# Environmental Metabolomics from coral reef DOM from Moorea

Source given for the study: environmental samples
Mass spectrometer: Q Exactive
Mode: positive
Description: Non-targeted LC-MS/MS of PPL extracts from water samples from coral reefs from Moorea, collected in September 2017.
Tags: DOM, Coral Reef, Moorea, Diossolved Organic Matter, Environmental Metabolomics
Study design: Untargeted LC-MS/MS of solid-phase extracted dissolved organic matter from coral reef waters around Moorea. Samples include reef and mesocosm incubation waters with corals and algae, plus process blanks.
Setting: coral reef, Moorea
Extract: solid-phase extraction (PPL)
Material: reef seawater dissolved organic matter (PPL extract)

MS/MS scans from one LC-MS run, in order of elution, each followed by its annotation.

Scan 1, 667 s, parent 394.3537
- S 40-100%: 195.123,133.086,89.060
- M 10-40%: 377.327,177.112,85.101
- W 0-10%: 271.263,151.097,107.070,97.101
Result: Ion C21H48NO5+, likely [M+NH4]+ of C21H44O5; structure open. (p = 0.99).
Candidates for C21H44O5 [M+NH4]+, with the chance of each: 2-[2-[2-(2-tridecoxyethoxy)ethoxy]ethoxy]ethanol, CCCCCCCCCCCCCOCCOCCOCCOCCO (0.39); 2-[2-[2-[2-(11-methyldodecoxy)ethoxy]ethoxy]ethoxy]ethanol, CC(C)CCCCCCCCCCOCCOCCOCCOCCO (0.11); CCCCCCCCCC(C)CCOCCOCCOCCOCCO (in silico) (0.03); other (0.47)
Annotated peaks: 85.101 C6H13+; 107.070 C4H11O3+; 151.097 C6H15O4+; 195.123 C8H19O5+; 377.327 C21H45O5+ loss of NH3

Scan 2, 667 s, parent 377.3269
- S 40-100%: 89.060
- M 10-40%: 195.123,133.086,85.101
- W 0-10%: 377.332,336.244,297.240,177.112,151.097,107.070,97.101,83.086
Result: Composition C21H45O5+; not identified further. Class: Organooxygen compounds. (p = 1.00).
Annotated peaks: 85.101 C6H13+; 107.070 C4H11O3+; 151.097 C6H15O4+; 195.123 C8H19O5+

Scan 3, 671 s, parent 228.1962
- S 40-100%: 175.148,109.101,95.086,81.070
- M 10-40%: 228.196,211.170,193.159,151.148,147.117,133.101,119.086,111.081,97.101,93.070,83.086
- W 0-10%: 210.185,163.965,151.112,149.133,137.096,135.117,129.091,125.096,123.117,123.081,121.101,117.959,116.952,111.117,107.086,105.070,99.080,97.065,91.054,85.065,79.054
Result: Composition C13H26NO2+; not identified further. (p = 1.00).
Annotated peaks: 79.054 C6H7+; 81.070 C6H9+; 83.086 C6H11+; 85.065 C5H9O+; 91.054 C7H7+; 93.070 C7H9+; 95.086 C7H11+; 97.065 C6H9O+; 97.101 C7H13+; 105.070 C8H9+; 107.086 C8H11+; 109.101 C8H13+; 111.081 C7H11O+; 111.117 C8H15+; 119.086 C9H11+; 121.101 C9H13+; 123.081 C8H11O+; 123.117 C9H15+; 135.117 C10H15+ loss of C3H11NO2; 147.117 C11H15+ loss of C2H11NO2; 149.133 C11H17+ loss of C2H9NO2; 151.112 C10H15O+ loss of C3H11NO; 151.148 C11H19+ loss of C2H7NO2; 175.148 C13H19+ loss of 2 H2O + NH3; 193.159 C13H21O+ loss of H2O + NH3; 210.185 C13H24NO+ loss of H2O; 211.170 C13H23O2+ loss of NH3; 228.196 C13H26NO2+ (precursor)

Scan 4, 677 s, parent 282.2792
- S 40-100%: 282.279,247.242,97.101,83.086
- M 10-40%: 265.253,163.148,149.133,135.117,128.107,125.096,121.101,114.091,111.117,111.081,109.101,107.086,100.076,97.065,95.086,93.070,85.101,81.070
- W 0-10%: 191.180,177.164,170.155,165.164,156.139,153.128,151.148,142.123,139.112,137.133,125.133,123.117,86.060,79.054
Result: Composition C18H36NO+; not identified further. Class: Fatty Acyls. May be an in-source fragment. (p = 1.00).
Annotated peaks: 79.054 C6H7+; 81.070 C6H9+; 83.086 C6H11+; 85.101 C6H13+; 86.060 C4H8NO+; 93.070 C7H9+; 95.086 C7H11+; 97.065 C6H9O+; 97.101 C7H13+; 100.076 C5H10NO+; 107.086 C8H11+; 109.101 C8H13+; 111.081 C7H11O+; 111.117 C8H15+; 114.091 C6H12NO+; 121.101 C9H13+; 123.117 C9H15+; 125.096 C8H13O+; 125.133 C9H17+; 128.107 C7H14NO+; 135.117 C10H15+; 137.133 C10H17+; 139.112 C9H15O+; 142.123 C8H16NO+; 149.133 C11H17+; 151.148 C11H19+; 153.128 C10H17O+; 156.139 C9H18NO+; 165.164 C12H21+; 170.155 C10H20NO+; 247.242 C18H31+ loss of H2O + NH3; 265.253 C18H33O+ loss of NH3; 282.279 C18H36NO+ (precursor)

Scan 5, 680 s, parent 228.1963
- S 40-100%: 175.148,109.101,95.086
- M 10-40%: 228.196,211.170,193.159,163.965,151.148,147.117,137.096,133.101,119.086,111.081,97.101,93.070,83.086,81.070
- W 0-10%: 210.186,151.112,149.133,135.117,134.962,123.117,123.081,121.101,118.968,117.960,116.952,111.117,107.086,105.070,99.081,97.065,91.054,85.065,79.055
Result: Composition C13H26NO2+; not identified further. (p = 1.00).
Annotated peaks: 79.055 C6H7+; 81.070 C6H9+; 83.086 C6H11+; 85.065 C5H9O+; 91.054 C7H7+; 93.070 C7H9+; 95.086 C7H11+; 97.065 C6H9O+; 97.101 C7H13+; 99.081 C6H11O+; 105.070 C8H9+; 107.086 C8H11+; 109.101 C8H13+; 111.081 C7H11O+; 111.117 C8H15+; 119.086 C9H11+; 121.101 C9H13+; 123.081 C8H11O+; 123.117 C9H15+; 135.117 C10H15+ loss of C3H11NO2; 147.117 C11H15+ loss of C2H11NO2; 149.133 C11H17+ loss of C2H9NO2; 151.112 C10H15O+ loss of C3H11NO; 151.148 C11H19+ loss of C2H7NO2; 175.148 C13H19+ loss of 2 H2O + NH3; 193.159 C13H21O+ loss of H2O + NH3; 211.170 C13H23O2+ loss of NH3; 228.196 C13H26NO2+ (precursor)

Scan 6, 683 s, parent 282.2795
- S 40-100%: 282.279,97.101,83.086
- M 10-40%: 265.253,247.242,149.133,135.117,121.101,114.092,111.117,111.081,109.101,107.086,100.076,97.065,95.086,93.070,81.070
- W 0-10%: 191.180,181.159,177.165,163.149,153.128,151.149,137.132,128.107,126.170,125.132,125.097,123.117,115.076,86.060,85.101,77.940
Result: Composition C18H36NO+; not identified further. Class: Fatty Acyls. May be an in-source fragment. (p = 1.00).
Annotated peaks: 81.070 C6H9+; 83.086 C6H11+; 85.101 C6H13+; 86.060 C4H8NO+; 93.070 C7H9+; 95.086 C7H11+; 97.065 C6H9O+; 97.101 C7H13+; 100.076 C5H10NO+; 107.086 C8H11+; 109.101 C8H13+; 111.081 C7H11O+; 111.117 C8H15+; 114.092 C6H12NO+; 121.101 C9H13+; 123.117 C9H15+; 125.097 C8H13O+; 125.132 C9H17+; 128.107 C7H14NO+; 135.117 C10H15+; 137.132 C10H17+; 149.133 C11H17+; 151.149 C11H19+; 153.128 C10H17O+; 181.159 C12H21O+; 247.242 C18H31+ loss of H2O + NH3; 265.253 C18H33O+ loss of NH3; 282.279 C18H36NO+ (precursor)

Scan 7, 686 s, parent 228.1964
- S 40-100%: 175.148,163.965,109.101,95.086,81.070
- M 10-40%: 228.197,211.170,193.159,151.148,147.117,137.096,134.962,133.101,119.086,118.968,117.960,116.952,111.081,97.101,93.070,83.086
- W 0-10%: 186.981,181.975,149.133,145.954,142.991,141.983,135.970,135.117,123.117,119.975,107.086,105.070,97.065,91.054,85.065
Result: Composition C13H26NO2+; not identified further. (p = 0.99).
Annotated peaks: 81.070 C6H9+; 83.086 C6H11+; 85.065 C5H9O+; 91.054 C7H7+; 93.070 C7H9+; 95.086 C7H11+; 97.065 C6H9O+; 97.101 C7H13+; 105.070 C8H9+; 107.086 C8H11+; 109.101 C8H13+; 111.081 C7H11O+; 119.086 C9H11+; 123.117 C9H15+; 135.117 C10H15+ loss of C3H11NO2; 147.117 C11H15+ loss of C2H11NO2; 149.133 C11H17+ loss of C2H9NO2; 151.148 C11H19+ loss of C2H7NO2; 175.148 C13H19+ loss of 2 H2O + NH3; 193.159 C13H21O+ loss of H2O + NH3; 211.170 C13H23O2+ loss of NH3; 228.197 C13H26NO2+ (precursor)

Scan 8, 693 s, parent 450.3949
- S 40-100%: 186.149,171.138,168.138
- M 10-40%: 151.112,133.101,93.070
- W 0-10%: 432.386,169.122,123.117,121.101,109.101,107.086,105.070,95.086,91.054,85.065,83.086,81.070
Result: Composition C28H52NO3+; not identified further. (p = 0.99).
Annotated peaks: 81.070 C6H9+; 91.054 C7H7+; 93.070 C7H9+; 95.086 C7H11+; 107.086 C8H11+; 109.101 C8H13+; 123.117 C9H15+; 151.112 C10H15O+; 168.138 C10H18NO+; 169.122 C10H17O2+; 171.138 C10H19O2+; 186.149 C10H20NO2+

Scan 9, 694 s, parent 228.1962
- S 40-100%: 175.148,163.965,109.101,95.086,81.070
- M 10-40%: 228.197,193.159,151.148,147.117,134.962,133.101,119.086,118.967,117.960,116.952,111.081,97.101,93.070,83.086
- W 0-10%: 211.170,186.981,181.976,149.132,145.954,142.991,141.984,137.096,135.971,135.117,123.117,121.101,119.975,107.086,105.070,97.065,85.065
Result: Composition C13H26NO2+; not identified further. (p = 1.00).
Annotated peaks: 81.070 C6H9+; 83.086 C6H11+; 85.065 C5H9O+; 93.070 C7H9+; 95.086 C7H11+; 97.065 C6H9O+; 97.101 C7H13+; 105.070 C8H9+; 107.086 C8H11+; 109.101 C8H13+; 111.081 C7H11O+; 119.086 C9H11+; 121.101 C9H13+; 123.117 C9H15+; 135.117 C10H15+ loss of C3H11NO2; 147.117 C11H15+ loss of C2H11NO2; 149.132 C11H17+ loss of C2H9NO2; 151.148 C11H19+ loss of C2H7NO2; 175.148 C13H19+ loss of 2 H2O + NH3; 193.159 C13H21O+ loss of H2O + NH3; 211.170 C13H23O2+ loss of NH3; 228.197 C13H26NO2+ (precursor)

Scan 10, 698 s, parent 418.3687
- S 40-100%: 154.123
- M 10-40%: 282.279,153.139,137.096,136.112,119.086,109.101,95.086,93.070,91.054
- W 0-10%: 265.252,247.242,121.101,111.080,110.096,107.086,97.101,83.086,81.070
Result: Tentative composition C27H48NO2+. (p = 0.88).
Annotated peaks: 81.070 C6H9+; 83.086 C6H11+; 91.054 C7H7+; 93.070 C7H9+; 95.086 C7H11+; 109.101 C8H13+; 110.096 C7H12N+; 111.080 C7H11O+; 119.086 C9H11+; 136.112 C9H14N+; 137.096 C9H13O+; 154.123 C9H16NO+; 282.279 C18H36NO+

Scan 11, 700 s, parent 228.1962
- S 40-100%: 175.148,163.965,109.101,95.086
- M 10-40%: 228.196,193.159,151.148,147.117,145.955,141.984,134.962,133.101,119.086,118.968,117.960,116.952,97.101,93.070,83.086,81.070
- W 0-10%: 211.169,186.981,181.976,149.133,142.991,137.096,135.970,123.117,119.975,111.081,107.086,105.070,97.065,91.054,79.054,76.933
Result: Composition C13H26NO2+; not identified further. (p = 0.99).
Annotated peaks: 79.054 C6H7+; 81.070 C6H9+; 83.086 C6H11+; 91.054 C7H7+; 93.070 C7H9+; 95.086 C7H11+; 97.065 C6H9O+; 97.101 C7H13+; 105.070 C8H9+; 107.086 C8H11+; 109.101 C8H13+; 111.081 C7H11O+; 119.086 C9H11+; 123.117 C9H15+; 147.117 C11H15+ loss of C2H11NO2; 149.133 C11H17+ loss of C2H9NO2; 151.148 C11H19+ loss of C2H7NO2; 175.148 C13H19+ loss of 2 H2O + NH3; 193.159 C13H21O+ loss of H2O + NH3; 211.169 C13H23O2+ loss of NH3; 228.196 C13H26NO2+ (precursor)

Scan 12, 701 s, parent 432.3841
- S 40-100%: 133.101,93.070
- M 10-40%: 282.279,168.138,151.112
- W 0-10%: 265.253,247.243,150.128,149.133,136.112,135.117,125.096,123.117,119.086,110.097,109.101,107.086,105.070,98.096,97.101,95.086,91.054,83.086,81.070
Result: Ion C28H50NO2+, likely [M+H]+ of C28H49NO2; structure open. (p = 0.77).
Annotated peaks: 81.070 C6H9+; 91.054 C7H7+; 93.070 C7H9+; 98.096 C6H12N+; 105.070 C8H9+; 107.086 C8H11+; 109.101 C8H13+; 110.097 C7H12N+; 150.128 C10H16N+; 151.112 C10H15O+; 168.138 C10H18NO+; 247.243 C18H31+; 265.253 C18H33O+; 282.279 C18H36NO+

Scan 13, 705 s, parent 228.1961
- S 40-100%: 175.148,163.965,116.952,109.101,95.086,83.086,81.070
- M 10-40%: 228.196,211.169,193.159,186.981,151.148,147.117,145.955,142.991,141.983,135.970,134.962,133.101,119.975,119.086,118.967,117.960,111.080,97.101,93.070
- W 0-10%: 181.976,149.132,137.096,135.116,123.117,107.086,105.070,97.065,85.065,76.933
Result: Composition C13H26NO2+; not identified further. (p = 0.99).
Annotated peaks: 81.070 C6H9+; 83.086 C6H11+; 85.065 C5H9O+; 93.070 C7H9+; 95.086 C7H11+; 97.065 C6H9O+; 97.101 C7H13+; 105.070 C8H9+; 107.086 C8H11+; 109.101 C8H13+; 111.080 C7H11O+; 119.086 C9H11+; 123.117 C9H15+; 135.116 C10H15+ loss of C3H11NO2; 147.117 C11H15+ loss of C2H11NO2; 149.132 C11H17+ loss of C2H9NO2; 151.148 C11H19+ loss of C2H7NO2; 175.148 C13H19+ loss of 2 H2O + NH3; 193.159 C13H21O+ loss of H2O + NH3; 211.169 C13H23O2+ loss of NH3; 228.196 C13H26NO2+ (precursor)

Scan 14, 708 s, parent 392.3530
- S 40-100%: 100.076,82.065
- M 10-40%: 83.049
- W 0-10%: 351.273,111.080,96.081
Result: Tentative composition C25H46NO2+. (p = 0.72).
Annotated peaks: 82.065 C5H8N+; 83.049 C5H7O+; 96.081 C6H10N+; 100.076 C5H10NO+; 111.080 C7H11O+

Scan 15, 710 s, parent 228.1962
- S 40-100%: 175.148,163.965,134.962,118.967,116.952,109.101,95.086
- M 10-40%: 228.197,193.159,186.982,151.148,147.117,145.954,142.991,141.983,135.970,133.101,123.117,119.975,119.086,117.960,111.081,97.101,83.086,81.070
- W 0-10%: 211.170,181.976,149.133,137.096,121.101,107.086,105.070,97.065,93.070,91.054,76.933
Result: Composition C13H26NO2+; not identified further. (p = 0.99).
Annotated peaks: 81.070 C6H9+; 83.086 C6H11+; 91.054 C7H7+; 93.070 C7H9+; 95.086 C7H11+; 97.065 C6H9O+; 97.101 C7H13+; 105.070 C8H9+; 107.086 C8H11+; 109.101 C8H13+; 111.081 C7H11O+; 119.086 C9H11+; 121.101 C9H13+; 123.117 C9H15+; 147.117 C11H15+ loss of C2H11NO2; 149.133 C11H17+ loss of C2H9NO2; 151.148 C11H19+ loss of C2H7NO2; 175.148 C13H19+ loss of 2 H2O + NH3; 193.159 C13H21O+ loss of H2O + NH3; 211.170 C13H23O2+ loss of NH3; 228.197 C13H26NO2+ (precursor)

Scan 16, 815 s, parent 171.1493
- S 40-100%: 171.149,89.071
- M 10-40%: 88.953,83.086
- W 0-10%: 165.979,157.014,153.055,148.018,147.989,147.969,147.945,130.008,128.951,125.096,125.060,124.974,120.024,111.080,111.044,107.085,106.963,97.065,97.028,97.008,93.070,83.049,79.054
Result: Ion C9H19N2O+, likely [M+H]+ of C9H18N2O; structure open. (p = 0.96).
Annotated peaks: 83.086 C6H11+ loss of C3H8N2O; 89.071 C3H9N2O+ loss of C6H10; 93.070 C7H9+ loss of C2H10N2O; 107.085 C8H11+ loss of CH8N2O; 111.080 C7H11O+ loss of C2H8N2; 125.096 C8H13O+ loss of CH6N2; 171.149 C9H19N2O+ (precursor)

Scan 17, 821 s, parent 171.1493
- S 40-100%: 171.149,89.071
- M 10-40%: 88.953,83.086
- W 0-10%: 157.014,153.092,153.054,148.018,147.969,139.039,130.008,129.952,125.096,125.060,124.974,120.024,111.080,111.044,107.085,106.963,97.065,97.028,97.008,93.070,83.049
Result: Ion C9H19N2O+, likely [M+H]+ of C9H18N2O; structure open. (p = 0.96).
Annotated peaks: 83.049 C5H7O+ loss of C4H12N2; 83.086 C6H11+ loss of C3H8N2O; 89.071 C3H9N2O+ loss of C6H10; 97.065 C6H9O+ loss of C3H10N2; 107.085 C8H11+ loss of CH8N2O; 111.080 C7H11O+ loss of C2H8N2; 171.149 C9H19N2O+ (precursor)

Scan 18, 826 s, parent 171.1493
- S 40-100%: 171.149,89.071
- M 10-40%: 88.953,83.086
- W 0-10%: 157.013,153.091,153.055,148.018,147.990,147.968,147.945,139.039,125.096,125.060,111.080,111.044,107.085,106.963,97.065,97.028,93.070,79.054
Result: Ion C9H19N2O+, likely [M+H]+ of C9H18N2O; structure open. (p = 0.96).
Annotated peaks: 79.054 C6H7+ loss of C3H12N2O; 83.086 C6H11+ loss of C3H8N2O; 89.071 C3H9N2O+ loss of C6H10; 93.070 C7H9+ loss of C2H10N2O; 97.065 C6H9O+ loss of C3H10N2; 107.085 C8H11+ loss of CH8N2O; 111.080 C7H11O+ loss of C2H8N2; 171.149 C9H19N2O+ (precursor)
